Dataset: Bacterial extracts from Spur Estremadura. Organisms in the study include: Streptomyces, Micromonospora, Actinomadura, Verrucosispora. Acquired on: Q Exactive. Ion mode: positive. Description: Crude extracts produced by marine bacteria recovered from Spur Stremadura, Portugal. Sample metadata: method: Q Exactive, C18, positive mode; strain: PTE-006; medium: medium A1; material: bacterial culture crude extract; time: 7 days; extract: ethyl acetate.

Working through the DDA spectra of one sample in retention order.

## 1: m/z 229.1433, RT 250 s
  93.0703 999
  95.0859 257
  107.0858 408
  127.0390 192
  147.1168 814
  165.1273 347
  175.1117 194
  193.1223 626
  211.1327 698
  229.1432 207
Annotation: Likely formula C12H20O4 ([M+H]+, ion C12H21O4+).
Peaks: m/z 229.1432 C12H21O4+ (precursor); m/z 211.1327 C12H19O3+ loss of H2O; m/z 193.1223 C12H17O2+ loss of 2 H2O; m/z 175.1117 C12H15O+ loss of 3 H2O; m/z 165.1273 C11H17O+ loss of CH2O2 + H2O; m/z 147.1168 C11H15+ loss of CH6O4; m/z 127.0390 C6H7O3+; m/z 107.0858 C8H11+; m/z 95.0859 C7H11+; m/z 93.0703 C7H9+

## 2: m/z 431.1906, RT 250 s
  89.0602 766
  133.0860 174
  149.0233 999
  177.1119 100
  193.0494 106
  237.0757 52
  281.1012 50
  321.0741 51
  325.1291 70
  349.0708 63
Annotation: Likely formula C20H30O10 ([M+H]+, ion C20H31O10+).
Peaks: m/z 325.1291 C16H21O7+; m/z 281.1012 C14H17O6+; m/z 237.0757 C12H13O5+; m/z 193.0494 C10H9O4+; m/z 177.1119 C8H17O4+; m/z 149.0233 C8H5O3+; m/z 133.0860 C6H13O3+; m/z 89.0602 C4H9O2+
Structure candidates for C20H30O10 [M+H]+, most likely first: O=C(OCCOCCOCCO)c1ccccc1C(=O)OCCOCCOCCO: 0.45; O=C(OCCOCCO)c1ccccc1C(=O)OCCOCCOCCOCCO (in silico): 0.05; not listed: 0.50

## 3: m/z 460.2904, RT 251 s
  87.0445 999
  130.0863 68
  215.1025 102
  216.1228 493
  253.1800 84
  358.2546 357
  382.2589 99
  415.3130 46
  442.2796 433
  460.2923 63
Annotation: Likely formula C23H41NO8 ([M+H]+, ion C23H42NO8+).
Peaks: m/z 460.2923 C23H42NO8+ (precursor); m/z 442.2796 C23H40NO7+ loss of H2O; m/z 382.2589 C21H36NO5+ loss of C2H6O3; m/z 253.1800 C15H25O3+; m/z 216.1228 C10H18NO4+; m/z 130.0863 C6H12NO2+; m/z 87.0445 C4H7O2+

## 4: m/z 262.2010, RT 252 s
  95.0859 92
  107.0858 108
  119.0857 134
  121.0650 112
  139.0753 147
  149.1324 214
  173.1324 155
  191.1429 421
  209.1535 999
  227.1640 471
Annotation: Likely formula C13H24O4 ([M+NH4]+, ion C13H28NO4+).
Peaks: m/z 227.1640 C13H23O3+ loss of H2O + NH3; m/z 209.1535 C13H21O2+ loss of 2 H2O + NH3; m/z 191.1429 C13H19O+ loss of H9NO3; m/z 173.1324 C13H17+ loss of H11NO4; m/z 149.1324 C11H17+; m/z 139.0753 C8H11O2+; m/z 121.0650 C8H9O+; m/z 119.0857 C9H11+; m/z 107.0858 C8H11+; m/z 95.0859 C7H11+

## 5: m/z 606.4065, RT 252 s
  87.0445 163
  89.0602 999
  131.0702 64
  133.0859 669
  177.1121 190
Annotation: Likely formula C27H56O13 ([M+NH4]+, ion C27H60NO13+).
Peaks: m/z 177.1121 C8H17O4+; m/z 133.0859 C6H13O3+; m/z 131.0702 C6H11O3+; m/z 89.0602 C4H9O2+; m/z 87.0445 C4H7O2+

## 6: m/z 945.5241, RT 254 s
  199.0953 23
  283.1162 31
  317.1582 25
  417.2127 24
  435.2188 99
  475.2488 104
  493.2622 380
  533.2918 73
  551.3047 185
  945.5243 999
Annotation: No annotation.

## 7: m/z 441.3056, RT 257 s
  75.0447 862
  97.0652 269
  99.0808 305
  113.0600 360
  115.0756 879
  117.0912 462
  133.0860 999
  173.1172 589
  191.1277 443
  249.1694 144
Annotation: Likely formula C21H44O9 ([M+H]+, ion C21H45O9+).
Peaks: m/z 249.1694 C12H25O5+; m/z 191.1277 C9H19O4+; m/z 173.1172 C9H17O3+; m/z 133.0860 C6H13O3+; m/z 117.0912 C6H13O2+; m/z 115.0756 C6H11O2+; m/z 113.0600 C6H9O2+; m/z 99.0808 C6H11O+; m/z 97.0652 C6H9O+; m/z 75.0447 C3H7O2+

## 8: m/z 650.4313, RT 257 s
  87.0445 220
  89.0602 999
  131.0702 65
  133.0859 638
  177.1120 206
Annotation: Likely formula C29H60O14 ([M+NH4]+, ion C29H64NO14+).
Peaks: m/z 177.1120 C8H17O4+; m/z 133.0859 C6H13O3+; m/z 131.0702 C6H11O3+; m/z 89.0602 C4H9O2+; m/z 87.0445 C4H7O2+

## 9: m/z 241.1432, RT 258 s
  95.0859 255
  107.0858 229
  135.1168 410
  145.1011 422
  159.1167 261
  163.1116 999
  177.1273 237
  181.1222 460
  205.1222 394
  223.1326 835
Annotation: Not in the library, but it fragments like 12-hydroxyjasmonic acid (O=C(O)CC1CCC(=O)C1CC=CCCO) offset by +14.0157 = +CH2. 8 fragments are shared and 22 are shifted. Likely C13H20O4, observed as [M+H]+. The scaffold is a hypothesis.
Peaks: m/z 223.1326 C13H19O3+ loss of H2O; m/z 205.1222 C13H17O2+ loss of 2 H2O; m/z 181.1222 C11H17O2+ loss of C2H4O2; m/z 177.1273 C12H17O+ loss of CH2O2 + H2O; m/z 163.1116 C11H15O+ loss of C2H6O3; m/z 159.1167 C12H15+ loss of CH6O4; m/z 145.1011 C11H13+ loss of C2H8O4; m/z 135.1168 C10H15+; m/z 107.0858 C8H11+; m/z 95.0859 C7H11+

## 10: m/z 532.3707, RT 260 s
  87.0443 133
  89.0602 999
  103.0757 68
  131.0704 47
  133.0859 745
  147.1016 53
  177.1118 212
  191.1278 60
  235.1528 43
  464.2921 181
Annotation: Level 3: related to the [M+NH4]+ ion of dodecaethylene glycol, OCCOCCOCCOCCOCCOCCOCCOCCOCCOCCOCCOCCO, with -O2 (-31.9898 Da). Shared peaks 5, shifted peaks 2. Formula C24H50O11, [M+NH4]+. The scaffold is a hypothesis.
Peaks: m/z 177.1118 C8H17O4+; m/z 133.0859 C6H13O3+; m/z 131.0704 C6H11O3+; m/z 89.0602 C4H9O2+; m/z 87.0443 C4H7O2+

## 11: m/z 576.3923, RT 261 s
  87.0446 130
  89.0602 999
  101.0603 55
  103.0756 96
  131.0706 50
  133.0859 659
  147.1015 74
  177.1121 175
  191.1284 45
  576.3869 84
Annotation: Likely formula C26H54O12 ([M+NH4]+, ion C26H58NO12+).
Peaks: m/z 191.1284 C9H19O4+; m/z 177.1121 C8H17O4+; m/z 147.1015 C7H15O3+; m/z 133.0859 C6H13O3+; m/z 131.0706 C6H11O3+; m/z 103.0756 C5H11O2+; m/z 101.0603 C5H9O2+; m/z 89.0602 C4H9O2+; m/z 87.0446 C4H7O2+
Structure candidates for C26H54O12 [M+NH4]+, most likely first: COCCOCCOCCOCCOCCOCCOCCOCCOCCOCCOCCOC(C)C: 0.21; CCCOCCOCCOCCOCCOCCOCCOCCOCCOCCOCCOCCOC: 0.09; CCCOCCOCCOCCOCC(COCCOCCOCCOC)OCCOCCOCCOC: 0.04; not listed: 0.66

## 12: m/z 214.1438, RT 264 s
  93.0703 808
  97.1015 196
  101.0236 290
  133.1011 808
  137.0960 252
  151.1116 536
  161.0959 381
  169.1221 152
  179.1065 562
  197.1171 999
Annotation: The ion is C11H20NO3+.
Peaks: m/z 197.1171 C11H17O3+ loss of NH3; m/z 179.1065 C11H15O2+ loss of H2O + NH3; m/z 169.1221 C10H17O2+ loss of CH3NO; m/z 161.0959 C11H13O+ loss of 2 H2O + NH3; m/z 151.1116 C10H15O+ loss of CH5NO2; m/z 137.0960 C9H13O+ loss of C2H7NO2; m/z 133.1011 C10H13+ loss of CH7NO3; m/z 101.0236 C4H5O3+; m/z 97.1015 C7H13+; m/z 93.0703 C7H9+
